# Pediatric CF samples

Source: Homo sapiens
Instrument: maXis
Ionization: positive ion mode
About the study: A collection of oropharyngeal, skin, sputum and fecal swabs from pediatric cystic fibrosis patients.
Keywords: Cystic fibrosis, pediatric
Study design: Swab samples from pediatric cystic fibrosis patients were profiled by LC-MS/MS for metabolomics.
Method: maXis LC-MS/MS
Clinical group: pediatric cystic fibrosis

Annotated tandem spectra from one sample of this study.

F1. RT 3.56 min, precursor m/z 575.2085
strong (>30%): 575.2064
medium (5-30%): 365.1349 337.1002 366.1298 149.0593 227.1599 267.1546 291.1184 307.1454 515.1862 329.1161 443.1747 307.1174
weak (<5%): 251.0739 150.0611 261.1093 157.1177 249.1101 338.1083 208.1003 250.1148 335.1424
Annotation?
Ion formula C27H36NaO12+; adduct and structure open. (p = 0.93).
Peak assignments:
  m/z 575.2064 C27H36NaO12+ (precursor)
  m/z 515.1862 C25H32NaO10+ (loss of C2H4O2)
  m/z 366.1298 C18H22O8+•
  m/z 365.1349 C20H22NaO5+
  m/z 307.1174 C16H19O6+
  m/z 291.1184 C14H20NaO5+
  m/z 267.1546 C13H24NaO4+
  m/z 261.1093 C13H18NaO4+
  m/z 251.0739 C7H16NaO8+
  m/z 227.1599 C11H24NaO3+
  m/z 149.0593 C9H9O2+
Candidates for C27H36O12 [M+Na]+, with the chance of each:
  Lyoniside, COc1cc(C2c3c(cc(OC)c(O)c3OC)CC(CO)C2COC2OCC(O)C(O)C2O)cc(OC)c1O 11%
  other 89%

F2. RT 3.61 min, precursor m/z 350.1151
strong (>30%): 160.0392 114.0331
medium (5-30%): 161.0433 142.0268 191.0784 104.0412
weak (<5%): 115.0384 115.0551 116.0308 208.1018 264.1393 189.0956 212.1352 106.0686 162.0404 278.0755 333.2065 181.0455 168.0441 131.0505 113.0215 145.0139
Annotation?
Likely formula C16H19N3O4S ([M+H]+, ion C16H20N3O4S+). (p = 0.93).
Peak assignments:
  m/z 160.0392 C9H6NO2+
Candidates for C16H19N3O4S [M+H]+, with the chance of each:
  Ampicillin, CC1(C)SC2C(NC(=O)C(N)c3ccccc3)C(=O)N2C1C(=O)O 30%
  CC1(C)SC(C2NC(=O)C(c3ccccc3)NC2=O)NC1C(=O)O 13%
  other 57%

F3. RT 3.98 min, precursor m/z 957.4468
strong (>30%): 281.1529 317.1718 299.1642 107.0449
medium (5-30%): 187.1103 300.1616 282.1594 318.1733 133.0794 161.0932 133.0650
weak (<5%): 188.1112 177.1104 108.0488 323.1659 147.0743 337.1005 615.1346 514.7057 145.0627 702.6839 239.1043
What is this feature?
Ion formula C50H69O18+; adduct and structure open. (p = 0.94).
Peak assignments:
  m/z 299.1642 C19H23O3+
  m/z 282.1594 C19H22O2+•
  m/z 281.1529 C19H21O2+
  m/z 187.1103 C13H15O+
  m/z 133.0650 C9H9O+
Candidates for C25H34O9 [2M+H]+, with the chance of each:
  OCC1OC(OC(CCc2ccc(O)cc2)CC(O)CCc2ccc(O)cc2)C(O)C(O)C1O 30%
  other 70%

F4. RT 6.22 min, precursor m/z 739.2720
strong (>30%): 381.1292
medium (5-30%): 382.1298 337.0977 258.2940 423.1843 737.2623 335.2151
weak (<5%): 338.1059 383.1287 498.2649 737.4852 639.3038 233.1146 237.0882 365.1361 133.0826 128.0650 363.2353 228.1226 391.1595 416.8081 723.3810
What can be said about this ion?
Ion formula C40H44NaO12+; adduct and structure open. (p = 0.95).
Peak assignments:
  m/z 383.1287 C16H24NaO9+
  m/z 381.1292 C20H22NaO6+

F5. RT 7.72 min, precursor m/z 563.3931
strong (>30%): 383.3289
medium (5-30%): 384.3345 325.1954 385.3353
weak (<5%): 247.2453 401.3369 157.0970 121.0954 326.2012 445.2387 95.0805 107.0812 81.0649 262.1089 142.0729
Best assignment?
Likely formula C33H54O7 ([M+H]+, ion C33H55O7+). (p = 0.92).
Peak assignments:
  m/z 383.3289 C27H43O+

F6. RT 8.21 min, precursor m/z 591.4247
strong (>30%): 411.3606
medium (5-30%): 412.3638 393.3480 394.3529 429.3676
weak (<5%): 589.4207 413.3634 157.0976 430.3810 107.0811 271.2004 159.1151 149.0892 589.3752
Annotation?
Likely formula C35H58O7 ([M+H]+, ion C35H59O7+). (p = 0.92).
Peak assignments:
  m/z 411.3606 C29H47O+
Candidates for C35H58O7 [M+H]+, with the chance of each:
  CCC(CCC(C)C1CCC2C3C(=O)C=C4CC(OC5OC(CO)C(O)C(O)C5O)CCC4(C)C3CCC12C)C(C)C 47%
  other 53%

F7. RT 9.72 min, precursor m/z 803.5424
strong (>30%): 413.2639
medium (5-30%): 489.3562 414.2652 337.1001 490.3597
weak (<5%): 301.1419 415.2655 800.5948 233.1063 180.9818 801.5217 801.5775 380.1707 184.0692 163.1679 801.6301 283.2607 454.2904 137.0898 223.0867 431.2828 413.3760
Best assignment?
Ion formula C48H76NaO8+; adduct and structure open. Likely class: Steroids and steroid derivatives. (p = 0.96).
Peak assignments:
  m/z 413.2639 C24H38NaO4+
  m/z 301.1419 C18H21O4+
